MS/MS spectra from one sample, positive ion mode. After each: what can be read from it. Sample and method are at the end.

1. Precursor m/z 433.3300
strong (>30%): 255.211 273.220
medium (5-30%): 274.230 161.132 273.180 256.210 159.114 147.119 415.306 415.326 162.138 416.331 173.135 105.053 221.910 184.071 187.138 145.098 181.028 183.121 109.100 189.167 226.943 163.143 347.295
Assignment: Likely formula C27H44O4 ([M+H]+, ion C27H45O4+). Confidence 0.94. Retention time: 6.6 min.
Peak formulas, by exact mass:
- 105.053 C4H9O3+
- 109.100 C8H13+
- 161.132 C12H17+
- 255.211 C19H27+
- 273.220 C19H29O+
- 347.295 C23H39O2+

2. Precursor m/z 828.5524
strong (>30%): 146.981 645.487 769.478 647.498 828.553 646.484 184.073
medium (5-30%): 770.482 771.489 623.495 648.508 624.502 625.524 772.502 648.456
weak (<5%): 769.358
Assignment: Composition C46H80NNaO8P+; not identified further. Likely class: Glycerophospholipids. Confidence 0.98. Retention time: 7.8 min.
Peak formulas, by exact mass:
- 146.981 C2H5NaO4P+
- 624.502 C35H72NNaO4P+
- 769.478 C43H71NaO8P+
- 771.489 C43H73NaO8P+
- 828.553 C46H80NNaO8P+ (precursor)

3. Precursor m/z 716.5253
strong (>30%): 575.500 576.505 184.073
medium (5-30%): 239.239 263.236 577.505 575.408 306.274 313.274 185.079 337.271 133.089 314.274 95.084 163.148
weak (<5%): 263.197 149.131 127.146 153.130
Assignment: Composition C39H75NO8P+; not identified further. Likely class: Glycerophospholipids. Confidence 1.00. Retention time: 7.2 min.
Peak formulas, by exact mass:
- 95.084 C7H11+
- 149.131 C11H17+
- 163.148 C12H19+
- 263.197 C17H27O2+
- 263.236 C18H31O+
- 313.274 C19H37O3+
- 337.271 C21H37O3+
- 575.408 C31H60O7P+
- 575.500 C37H67O4+
- 576.505 C33H71NO4P+

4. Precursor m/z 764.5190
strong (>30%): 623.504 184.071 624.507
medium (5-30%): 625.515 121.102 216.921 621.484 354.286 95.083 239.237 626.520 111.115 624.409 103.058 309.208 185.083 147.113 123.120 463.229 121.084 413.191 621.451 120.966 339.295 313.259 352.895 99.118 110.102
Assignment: Composition C43H75NO8P+; not identified further. Likely class: Glycerophospholipids. Confidence 0.94. Retention time: 6.7 min.
Peak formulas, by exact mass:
- 99.118 C7H15+
- 111.115 C8H15+
- 121.102 C9H13+
- 239.237 C16H31O+
- 623.504 C41H67O4+
- 625.515 C41H69O4+

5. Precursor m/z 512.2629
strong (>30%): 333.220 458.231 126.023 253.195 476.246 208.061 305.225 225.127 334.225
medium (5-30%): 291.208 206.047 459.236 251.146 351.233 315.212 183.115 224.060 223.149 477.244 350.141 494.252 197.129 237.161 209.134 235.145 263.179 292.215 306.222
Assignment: Composition C26H42NO7S+; not identified further. Likely class: Steroids and steroid derivatives. Confidence 0.99. Retention time: 3.7 min.
Peak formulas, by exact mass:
- 126.023 C2H8NO3S+
- 183.115 C14H15+
- 206.047 C7H12NO4S+
- 209.134 C13H21S+
- 225.127 C16H17O+
- 235.145 C18H19+
- 251.146 C15H23OS+
- 253.195 C19H25+
- 263.179 C20H23+
- 305.225 C23H29+
- 306.222 C19H32NS+
- 315.212 C21H31S+
- 333.220 C24H29O+
- 350.141 C18H24NO4S+
- 476.246 C26H38NO5S+
- 494.252 C26H40NO6S+

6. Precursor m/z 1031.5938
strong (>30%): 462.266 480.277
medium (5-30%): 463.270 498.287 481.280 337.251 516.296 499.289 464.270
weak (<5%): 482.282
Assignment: Composition C52H91N2O14S2+; not identified further. Likely class: Steroids and steroid derivatives. Confidence 1.00. Retention time: 4.3 min.
Structure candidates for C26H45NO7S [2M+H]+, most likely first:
- 0.30 Taurocholic acid, CC(CCC(=O)NCCS(=O)(=O)O)C1CCC2C3C(O)CC4CC(O)CCC4(C)C3CC(O)C12C
- 0.03 CC1CC(O)CC2CC(O)C3C(CC(O)C4(C)C(C(C)CCC(=O)NCCS(=O)(=O)O)CCC34)C12
- 0.67 none of these

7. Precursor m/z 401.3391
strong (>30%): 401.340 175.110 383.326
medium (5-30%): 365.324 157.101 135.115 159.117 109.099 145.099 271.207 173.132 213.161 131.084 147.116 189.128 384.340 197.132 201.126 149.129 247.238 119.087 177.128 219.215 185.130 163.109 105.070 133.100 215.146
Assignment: Likely formula C27H44O2 ([M+H]+, ion C27H45O2+). Likely class: Steroids and steroid derivatives. Confidence 0.91. Retention time: 8.1 min.
Peak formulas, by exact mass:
- 105.070 C8H9+
- 109.099 C8H13+
- 131.084 C10H11+
- 133.100 C10H13+
- 145.099 C11H13+
- 147.116 C11H15+
- 157.101 C12H13+
- 159.117 C12H15+
- 173.132 C13H17+
- 175.110 C12H15O+
- 177.128 C12H17O+
- 189.128 C13H17O+
- 197.132 C15H17+
- 201.126 C14H17O+
- 213.161 C16H21+
- 383.326 C27H43O+
- 401.340 C27H45O2+ (precursor)
Structure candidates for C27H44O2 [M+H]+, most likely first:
- 0.42 7-Oxocholesterol, CC(C)CCCC(C)C1CCC2C3C(=O)C=C4CC(O)CCC4(C)C3CCC12C
- 0.13 5alpha-Cholestane-3,6-dione, CC(C)CCCC(C)C1CCC2C3CC(=O)C4CC(=O)CCC4(C)C3CCC12C
- 0.08 CC(C)CCCC(C)C1CCC2C3C(C=O)=C4CC(O)CCC4(C)C3CCC12C
- 0.06 CC1=C(C=CC2=CCCC3(C)C2CCC3C(C)CCCC(C)C)CC(O)CC1O
- 0.31 none of these

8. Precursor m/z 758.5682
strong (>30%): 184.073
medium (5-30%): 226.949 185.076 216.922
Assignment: PC 34:2, C42H80NO8P, [M+H]+; phosphatidylcholine by its class-specific fragments. Retention time: 9.6 min.
Peak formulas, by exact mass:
- 184.073 C5H15NO4P+

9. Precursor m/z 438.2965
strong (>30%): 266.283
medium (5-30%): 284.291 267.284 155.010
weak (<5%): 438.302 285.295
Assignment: C21H44NO6P, [M+H]+: LPE O-16:1 or an isomer (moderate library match). (ether lysophosphatidylethanolamine). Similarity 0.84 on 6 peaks. Retention time: 6.1 min.
Peak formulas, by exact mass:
- 155.010 C3H8O5P+
- 266.283 C18H36N+
- 284.291 C18H38NO+

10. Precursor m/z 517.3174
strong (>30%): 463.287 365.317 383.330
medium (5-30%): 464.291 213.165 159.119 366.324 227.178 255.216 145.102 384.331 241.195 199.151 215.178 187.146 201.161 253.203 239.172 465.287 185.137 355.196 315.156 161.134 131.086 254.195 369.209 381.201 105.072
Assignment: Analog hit: 5beta-Cholestane-3alpha,7alpha,12alpha,26-tetrol | CC(CO)CCCC(C)C1CCC2C3C(O)CC4CC(O)CCC4(C)C3CC(O)C12C | [M+H]+ | delta +79.9568 | +O3S. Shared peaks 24, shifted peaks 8. Ion C27H49O7S+, neutral C27H48O7S. The link is tentative. Retention time: 5.5 min.
Peak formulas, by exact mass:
- 105.072 C5H13S+
- 131.086 C10H11+
- 145.102 C11H13+
- 159.119 C9H19S+
- 161.134 C9H21S+
- 187.146 C14H19+
- 199.151 C12H23S+
- 201.161 C15H21+
- 213.165 C13H25S+
- 215.178 C16H23+
- 227.178 C17H23+
- 241.195 C18H25+
- 369.209 C20H33O4S+
- 383.330 C24H47OS+
- 463.287 C27H43O4S+
- 465.287 C23H45O7S+

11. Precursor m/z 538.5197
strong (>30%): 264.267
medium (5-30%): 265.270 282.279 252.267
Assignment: Level 3: Cer 18:1;O2/16:0 | C34H67NO3 | [M+H]+. Double-bond positions are not determined. Retention time: 9.4 min.
Peak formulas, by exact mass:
- 252.267 C17H34N+
- 264.267 C18H34N+
- 282.279 C18H36NO+

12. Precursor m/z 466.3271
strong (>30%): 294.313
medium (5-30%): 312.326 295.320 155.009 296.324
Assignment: Likely formula C23H48NO6P ([M+H]+, ion C23H49NO6P+). Likely class: Glycerophospholipids. Confidence 0.98. Retention time: 6.6 min.
Peak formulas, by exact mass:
- 155.009 C3H8O5P+
- 294.313 C20H40N+
- 312.326 C20H42NO+
Structure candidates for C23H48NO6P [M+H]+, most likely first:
- 0.09 CCCCCCCCC=CCCCCCCCCNCCOP(=O)(O)OCC(O)CO (in silico)
- 0.91 none of these

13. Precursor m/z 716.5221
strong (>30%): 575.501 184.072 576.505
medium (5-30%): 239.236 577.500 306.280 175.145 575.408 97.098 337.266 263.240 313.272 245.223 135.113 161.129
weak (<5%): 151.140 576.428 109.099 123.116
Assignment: Composition C39H75NO8P+; not identified further. Likely class: Glycerophospholipids. Confidence 1.00. Retention time: 7.8 min.
Peak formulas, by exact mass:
- 123.116 C9H15+
- 184.072 C5H15NO4P+
- 239.236 C16H31O+
- 306.280 C20H36NO+
- 313.272 C19H37O3+
- 575.408 C31H60O7P+
- 575.501 C37H67O4+

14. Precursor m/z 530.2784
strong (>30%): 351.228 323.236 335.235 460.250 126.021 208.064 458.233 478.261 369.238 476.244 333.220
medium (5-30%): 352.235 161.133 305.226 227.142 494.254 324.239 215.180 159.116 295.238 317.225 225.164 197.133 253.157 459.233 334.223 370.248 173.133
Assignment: Composition C26H44NO8S+; not identified further. Likely class: Steroids and steroid derivatives. Confidence 0.96. Retention time: 4.0 min.
Peak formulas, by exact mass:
- 126.021 C2H8NO3S+
- 159.116 C12H15+
- 161.133 C12H17+
- 173.133 C13H17+
- 197.133 C15H17+
- 208.064 C7H14NO4S+
- 227.142 C16H19O+
- 253.157 C18H21O+
- 295.238 C22H31+
- 317.225 C24H29+
- 323.236 C23H31O+
- 335.235 C24H31O+
- 351.228 C24H31O2+
- 369.238 C24H33O3+
- 458.233 C26H36NO4S+
- 476.244 C26H38NO5S+
- 494.254 C26H40NO6S+
Structure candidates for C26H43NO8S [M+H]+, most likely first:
- 0.12 CC(C=CC(=O)NCCS(=O)(=O)O)C1CCC2C3C(O)C(O)C4CC(O)CCC4(C)C3CC(O)C12C
- 0.03 CC(CCC(=O)NCCS(=O)(=O)O)C1CCC2C3C(OO)C=C4CC(O)CCC4(C)C3CC(O)C12C (in silico)
- 0.85 none of these

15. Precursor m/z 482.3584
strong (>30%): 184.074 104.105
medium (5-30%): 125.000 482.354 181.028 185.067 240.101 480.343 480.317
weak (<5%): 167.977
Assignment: [M+H]+ of C24H52NO6P. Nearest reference: LPC O-16:0; the fit is partial. Compound class: ether lysophosphatidylcholine. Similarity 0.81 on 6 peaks. Retention time: 6.1 min.
Peak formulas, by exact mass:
- 104.105 C5H14NO+
- 125.000 C2H6O4P+
- 482.354 C24H53NO6P+ (precursor)

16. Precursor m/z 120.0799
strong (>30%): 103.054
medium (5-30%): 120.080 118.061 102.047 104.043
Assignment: Composition C8H10N+; not identified further. Confidence 0.92. Retention time: 0.5 min.
Peak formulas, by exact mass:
- 103.054 C8H7+
- 120.080 C8H10N+ (precursor)

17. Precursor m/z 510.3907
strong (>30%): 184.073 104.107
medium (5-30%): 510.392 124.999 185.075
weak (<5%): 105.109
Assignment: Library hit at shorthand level: LPC O-18:0 | C26H56NO6P | [M+H]+. The spectrum gives chain length, not branching or attachment site. Belongs to ether lysophosphatidylcholine. Retention time: 6.6 min.
Peak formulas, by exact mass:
- 104.107 C5H14NO+
- 124.999 C2H6O4P+
- 510.392 C26H57NO6P+ (precursor)

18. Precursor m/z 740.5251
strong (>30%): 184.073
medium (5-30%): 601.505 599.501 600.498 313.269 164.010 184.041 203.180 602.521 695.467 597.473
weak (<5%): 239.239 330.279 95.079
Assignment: Composition C41H75NO8P+; not identified further. Likely class: Glycerophospholipids. Confidence 1.00. Retention time: 7.4 min.
Peak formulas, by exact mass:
- 164.010 C4H7NO4P+
- 184.073 C5H15NO4P+
- 203.180 C15H23+
- 330.279 C22H36NO+
- 599.501 C39H67O4+
- 600.498 C38H66NO4+
- 695.467 C39H68O8P+

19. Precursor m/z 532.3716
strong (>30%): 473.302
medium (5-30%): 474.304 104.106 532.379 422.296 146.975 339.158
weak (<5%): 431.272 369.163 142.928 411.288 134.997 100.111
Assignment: Likely formula C26H56NO6P ([M+Na]+, ion C26H56NNaO6P+). Likely class: Glycerophospholipids. Confidence 0.97. Retention time: 6.6 min.
Peak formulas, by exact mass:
- 100.111 C6H14N+
- 104.106 C5H14NO+
- 473.302 C23H47NaO6P+
Structure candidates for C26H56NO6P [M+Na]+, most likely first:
- 0.07 CCCCCCCCCCCCCCCCCOCC(COP(=O)([O-])OCC[N+](C)(C)C)OC
- 0.04 1-O-Hexadecyl-2-O-ethyl-glycero-3-phosphocholine, CCCCCCCCCCCCCCCCOCC(COP(=O)([O-])OCC[N+](C)(C)C)OCC
- 0.89 none of these

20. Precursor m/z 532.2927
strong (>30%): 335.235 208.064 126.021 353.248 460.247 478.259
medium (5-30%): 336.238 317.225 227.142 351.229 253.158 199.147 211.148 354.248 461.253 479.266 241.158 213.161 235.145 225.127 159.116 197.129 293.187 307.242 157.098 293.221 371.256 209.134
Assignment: Likely formula C26H45NO8S ([M+H]+, ion C26H46NO8S+). Likely class: Steroids and steroid derivatives. Confidence 0.95. Retention time: 4.0 min.
Peak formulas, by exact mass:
- 126.021 C2H8NO3S+
- 159.116 C12H15+
- 199.147 C15H19+
- 208.064 C7H14NO4S+
- 209.134 C13H21S+
- 211.148 C16H19+
- 213.161 C16H21+
- 225.127 C16H17O+
- 227.142 C16H19O+
- 241.158 C17H21O+
- 253.158 C18H21O+
- 317.225 C24H29+
- 335.235 C24H31O+
- 351.229 C24H31O2+
- 354.248 C16H36NO7+
- 371.256 C24H35O3+
- 460.247 C26H38NO4S+
- 478.259 C26H40NO5S+
- 479.266 C23H43O8S+

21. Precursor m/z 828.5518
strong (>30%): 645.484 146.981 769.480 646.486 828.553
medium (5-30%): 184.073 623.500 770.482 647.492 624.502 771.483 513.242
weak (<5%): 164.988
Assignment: Composition C46H80NNaO8P+; not identified further. Likely class: Glycerophospholipids. Confidence 0.98. Retention time: 7.3 min.
Peak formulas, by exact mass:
- 146.981 C2H5NaO4P+
- 769.480 C43H71NaO8P+
- 828.553 C46H80NNaO8P+ (precursor)

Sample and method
Source given for the study: animalia
Acquired on: maXis
Preparation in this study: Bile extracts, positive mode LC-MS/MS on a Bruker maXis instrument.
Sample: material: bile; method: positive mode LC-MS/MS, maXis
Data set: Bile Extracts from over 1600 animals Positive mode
